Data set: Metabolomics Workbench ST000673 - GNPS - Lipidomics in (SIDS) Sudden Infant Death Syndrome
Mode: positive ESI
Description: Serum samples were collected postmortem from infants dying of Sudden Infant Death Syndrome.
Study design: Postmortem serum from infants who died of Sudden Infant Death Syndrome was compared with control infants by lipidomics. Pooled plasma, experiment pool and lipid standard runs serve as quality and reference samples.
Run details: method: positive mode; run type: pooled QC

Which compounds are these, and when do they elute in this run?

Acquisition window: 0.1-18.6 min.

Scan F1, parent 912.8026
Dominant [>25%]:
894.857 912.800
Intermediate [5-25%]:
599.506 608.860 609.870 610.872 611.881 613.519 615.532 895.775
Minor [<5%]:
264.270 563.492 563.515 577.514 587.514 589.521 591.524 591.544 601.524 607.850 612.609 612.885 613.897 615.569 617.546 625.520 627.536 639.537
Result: Lipid: TG 55:5 (C58H102O6, [M+NH4]+). RT = 10.35 min.
Assigned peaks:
- 912.800: C58H106NO6+ (precursor)
- 895.775: C58H103O6+ loss of NH3
- 639.537: C42H71O4+
- 627.536: C41H71O4+
- 625.520: C41H69O4+
- 615.532: C40H71O4+
- 613.519: C40H69O4+
- 612.609: C42H78NO+
- 599.506: C39H67O4+
- 589.521: C38H69O4+
- 264.270: C18H34N+

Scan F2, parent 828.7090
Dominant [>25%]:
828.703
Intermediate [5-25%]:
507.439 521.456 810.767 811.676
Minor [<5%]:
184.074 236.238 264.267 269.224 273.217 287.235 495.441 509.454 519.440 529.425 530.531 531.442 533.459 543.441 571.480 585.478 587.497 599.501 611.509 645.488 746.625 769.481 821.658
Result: triacylglycerol; TG 49:5; C52H90O6; [M+NH4]+. RT = 9.67 min.
Assigned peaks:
- 828.703: C52H94NO6+ (precursor)
- 746.625: C50H82O4+•
- 599.501: C39H67O4+
- 543.441: C35H59O4+
- 533.459: C34H61O4+
- 531.442: C34H59O4+
- 530.531: C36H68NO+
- 529.425: C34H57O4+
- 521.456: C33H61O4+
- 519.440: C33H59O4+
- 507.439: C32H59O4+
- 495.441: C31H59O4+
- 236.238: C16H30N+

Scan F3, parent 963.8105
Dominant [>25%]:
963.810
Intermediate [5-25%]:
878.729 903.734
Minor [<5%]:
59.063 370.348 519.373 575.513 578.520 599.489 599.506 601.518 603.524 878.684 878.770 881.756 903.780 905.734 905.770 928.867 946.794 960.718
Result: Ion formula C61H107N2O6+; adduct and structure open. This ion alone may not settle the call. RT = 10.20 min.
Assigned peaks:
- 963.810: C61H107N2O6+ (precursor)
- 905.770: C58H101N2O5+ loss of C3H6O
- 905.734: C57H97N2O6+ loss of C4H10
- 903.780: C60H103O5+ loss of CH4N2O
- 903.734: C58H97NO6+•
- 878.729: C56H96NO6+ loss of C5H11N
- 599.506: C39H67O4+
- 599.489: C38H65NO4+•
- 578.520: C39H66N2O+•
- 519.373: C37H47N2+
- 370.348: C26H44N+

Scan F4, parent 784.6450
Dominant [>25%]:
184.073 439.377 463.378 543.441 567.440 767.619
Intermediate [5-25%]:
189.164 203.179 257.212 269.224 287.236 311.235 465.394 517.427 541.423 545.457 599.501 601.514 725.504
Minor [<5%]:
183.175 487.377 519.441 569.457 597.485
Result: [M+NH4]+ of TG 46:6, C49H82O6 (rule-based lipid annotation). RT = 9.00 min.
Assigned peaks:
- 767.619: C49H83O6+ loss of NH3
- 599.501: C39H67O4+ loss of C10H19NO2
- 597.485: C39H65O4+ loss of C10H21NO2
- 569.457: C37H61O4+
- 567.440: C37H59O4+
- 545.457: C35H61O4+
- 543.441: C35H59O4+
- 541.423: C35H57O4+
- 519.441: C33H59O4+
- 517.427: C33H57O4+
- 487.377: C31H51O4+
- 465.394: C29H53O4+
- 463.378: C29H51O4+
- 439.377: C27H51O4+
- 287.236: C20H31O+
- 257.212: C15H29O3+
- 203.179: C15H23+
- 189.164: C14H21+
- 183.175: C12H23O+

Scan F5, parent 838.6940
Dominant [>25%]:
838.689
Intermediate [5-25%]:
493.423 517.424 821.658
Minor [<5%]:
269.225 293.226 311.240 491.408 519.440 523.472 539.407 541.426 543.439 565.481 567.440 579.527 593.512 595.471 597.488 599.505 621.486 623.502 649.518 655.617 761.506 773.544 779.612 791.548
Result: Ion formula C53H92NO6+; adduct and structure open. RT = 9.41 min.
Assigned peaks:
- 838.689: C53H92NO6+ (precursor)
- 649.518: C43H69O4+ loss of C10H23NO2
- 623.502: C41H67O4+
- 621.486: C41H65O4+
- 599.505: C39H67O4+
- 597.488: C39H65O4+
- 595.471: C39H63O4+
- 593.512: C37H69O5+
- 567.440: C37H59O4+
- 565.481: C35H65O5+
- 543.439: C35H59O4+
- 541.426: C35H57O4+
- 523.472: C33H63O4+
- 519.440: C33H59O4+
- 517.424: C33H57O4+
- 493.423: C31H57O4+

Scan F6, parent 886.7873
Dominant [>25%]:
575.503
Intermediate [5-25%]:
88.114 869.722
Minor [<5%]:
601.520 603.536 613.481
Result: Ion formula C56H104NO6+; adduct and structure open. RT = 9.68 min.
Assigned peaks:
- 575.503: C37H67O4+

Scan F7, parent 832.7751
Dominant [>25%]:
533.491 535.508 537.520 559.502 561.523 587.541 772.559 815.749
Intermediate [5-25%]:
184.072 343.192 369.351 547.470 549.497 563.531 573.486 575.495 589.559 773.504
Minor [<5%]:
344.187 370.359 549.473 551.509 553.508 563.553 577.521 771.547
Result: Ion formula probably C53H102NO5+. RT = 10.51 min.
Assigned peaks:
- 815.749: C53H99O5+ loss of NH3
- 589.559: C39H73O3+
- 587.541: C39H71O3+
- 561.523: C37H69O3+
- 547.470: C35H63O4+
- 535.508: C35H67O3+
- 533.491: C35H65O3+
- 369.351: C27H45+

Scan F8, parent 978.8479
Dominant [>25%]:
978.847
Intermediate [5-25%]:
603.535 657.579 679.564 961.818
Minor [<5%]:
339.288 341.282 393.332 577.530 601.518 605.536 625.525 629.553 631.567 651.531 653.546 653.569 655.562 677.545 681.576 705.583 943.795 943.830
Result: triacylglycerol; TG 60:7; C63H108O6; [M+NH4]+. RT = 10.58 min.
Assigned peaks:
- 978.847: C63H112NO6+ (precursor)
- 961.818: C63H109O6+ loss of NH3
- 705.583: C47H77O4+
- 679.564: C45H75O4+
- 657.579: C43H77O4+
- 653.569: C40H77O6+
- 631.567: C41H75O4+
- 629.553: C41H73O4+
- 603.535: C39H71O4+
- 601.518: C39H69O4+
- 339.288: C21H39O3+

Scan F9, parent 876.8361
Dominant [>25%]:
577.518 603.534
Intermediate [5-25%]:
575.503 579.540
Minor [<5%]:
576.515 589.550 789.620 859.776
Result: Likely formula C56H106O5 ([M+NH4]+, ion C56H110NO5+). RT = 11.07 min.
Assigned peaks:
- 577.518: C37H69O4+

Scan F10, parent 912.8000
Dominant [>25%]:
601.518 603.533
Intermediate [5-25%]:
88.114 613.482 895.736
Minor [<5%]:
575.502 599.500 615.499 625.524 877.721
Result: Ion formula C58H106NO6+; adduct and structure open. Likely class: Glycerolipids. RT = 9.77 min.
Assigned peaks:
- 613.482: C39H65O5+
- 603.533: C39H71O4+
- 601.518: C39H69O4+
